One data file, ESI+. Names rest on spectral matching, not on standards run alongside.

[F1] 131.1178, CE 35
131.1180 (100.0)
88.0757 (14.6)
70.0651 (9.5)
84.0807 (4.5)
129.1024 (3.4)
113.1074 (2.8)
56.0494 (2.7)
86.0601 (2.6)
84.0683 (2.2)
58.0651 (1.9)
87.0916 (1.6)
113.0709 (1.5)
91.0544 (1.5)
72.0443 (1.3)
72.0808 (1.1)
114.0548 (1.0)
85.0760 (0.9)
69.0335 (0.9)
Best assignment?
Level 3: C6H14N2O | [M+H]+ | 1-Piperazineethanol or isomer | OCCN1CCNCC1. Elutes at 12.6 min.
Assigned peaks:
  131.1180 C6H15N2O+ (precursor)
  113.1074 C6H13N2+ (loss of H2O)
  88.0757 C4H10NO+ (loss of C2H5N)
  84.0807 C5H10N+ (loss of CH5NO)
  70.0651 C4H8N+ (loss of C2H7NO)
  58.0651 C3H8N+ (loss of C3H7NO)
  56.0494 C3H6N+ (loss of C3H9NO)

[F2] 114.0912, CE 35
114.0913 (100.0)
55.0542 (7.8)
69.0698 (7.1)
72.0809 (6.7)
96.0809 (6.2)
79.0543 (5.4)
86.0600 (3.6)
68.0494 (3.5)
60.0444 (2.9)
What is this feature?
Ion formula C6H12NO+; adduct and structure open. Confidence 1.00. Elutes at 12.6 min.
Assigned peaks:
  114.0913 C6H12NO+ (precursor)
  96.0809 C6H10N+ (loss of H2O)
  86.0600 C4H8NO+ (loss of C2H4)
  79.0543 C6H7+ (loss of H2O + NH3)
  72.0809 C4H10N+ (loss of C2H2O)
  69.0698 C5H9+ (loss of CH3NO)
  68.0494 C4H6N+ (loss of C2H6O)
  60.0444 C2H6NO+ (loss of C4H6)
  55.0542 C4H7+ (loss of C2H5NO)

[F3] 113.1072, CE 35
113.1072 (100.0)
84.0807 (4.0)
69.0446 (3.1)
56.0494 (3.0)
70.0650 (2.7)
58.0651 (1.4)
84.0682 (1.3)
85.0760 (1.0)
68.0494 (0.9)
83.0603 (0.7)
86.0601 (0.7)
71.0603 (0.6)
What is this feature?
Ion formula C6H13N2+; adduct and structure open. Likely class: Diazinanes. Confidence 1.00. Elutes at 12.6 min.
Assigned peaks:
  113.1072 C6H13N2+ (precursor)
  85.0760 C4H9N2+ (loss of C2H4)
  84.0807 C5H10N+ (loss of CH3N)
  83.0603 C4H7N2+ (loss of C2H6)
  71.0603 C3H7N2+ (loss of C3H6)
  70.0650 C4H8N+ (loss of C2H5N)
  69.0446 C3H5N2+ (loss of C3H8)
  68.0494 C4H6N+ (loss of C2H7N)
  58.0651 C3H8N+ (loss of C3H5N)
  56.0494 C3H6N+ (loss of C3H7N)

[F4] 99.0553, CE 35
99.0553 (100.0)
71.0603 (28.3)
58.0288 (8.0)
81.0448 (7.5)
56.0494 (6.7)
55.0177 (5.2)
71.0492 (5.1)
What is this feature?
C4H7N2O+; most likely C4H6N2O as [M+H]+. No structure assigned. Confidence 0.96. Elutes at 12.6 min.
Assigned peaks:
  99.0553 C4H7N2O+ (precursor)
  81.0448 C4H5N2+ (loss of H2O)
  71.0603 C3H7N2+ (loss of CO)
  58.0288 C2H4NO+ (loss of C2H3N)
  56.0494 C3H6N+ (loss of HNCO)
  55.0177 C3H3O+ (loss of CH4N2)

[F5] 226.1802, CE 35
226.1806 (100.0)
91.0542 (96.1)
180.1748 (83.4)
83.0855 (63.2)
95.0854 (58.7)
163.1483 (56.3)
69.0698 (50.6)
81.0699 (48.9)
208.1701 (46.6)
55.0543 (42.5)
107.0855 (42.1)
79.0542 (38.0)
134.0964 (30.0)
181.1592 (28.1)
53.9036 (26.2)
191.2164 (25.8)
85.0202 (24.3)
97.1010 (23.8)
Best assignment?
Ion formula C13H24NO2+; adduct and structure open. Confidence 1.00. Elutes at 12.6 min.
Assigned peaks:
  226.1806 C13H24NO2+ (precursor)
  208.1701 C13H22NO+ (loss of H2O)
  181.1592 C12H21O+ (loss of CH3NO)
  180.1748 C12H22N+ (loss of CH2O2)
  163.1483 C12H19+ (loss of CH5NO2)
  107.0855 C8H11+
  97.1010 C7H13+
  95.0854 C7H11+
  91.0542 C7H7+
  83.0855 C6H11+
  81.0699 C6H9+
  79.0542 C6H7+
  69.0698 C5H9+
  55.0543 C4H7+

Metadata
Source: Homo sapiens
Acquired on: Thermo Orbitrap Fusion Lumos Tribrid
This injection: clinical group: leukemia; material: pre-infusion CD19 CAR-T cells; method: HILIC positive mode; outcome: Long term responders; sample source: CAR-T cells
Title: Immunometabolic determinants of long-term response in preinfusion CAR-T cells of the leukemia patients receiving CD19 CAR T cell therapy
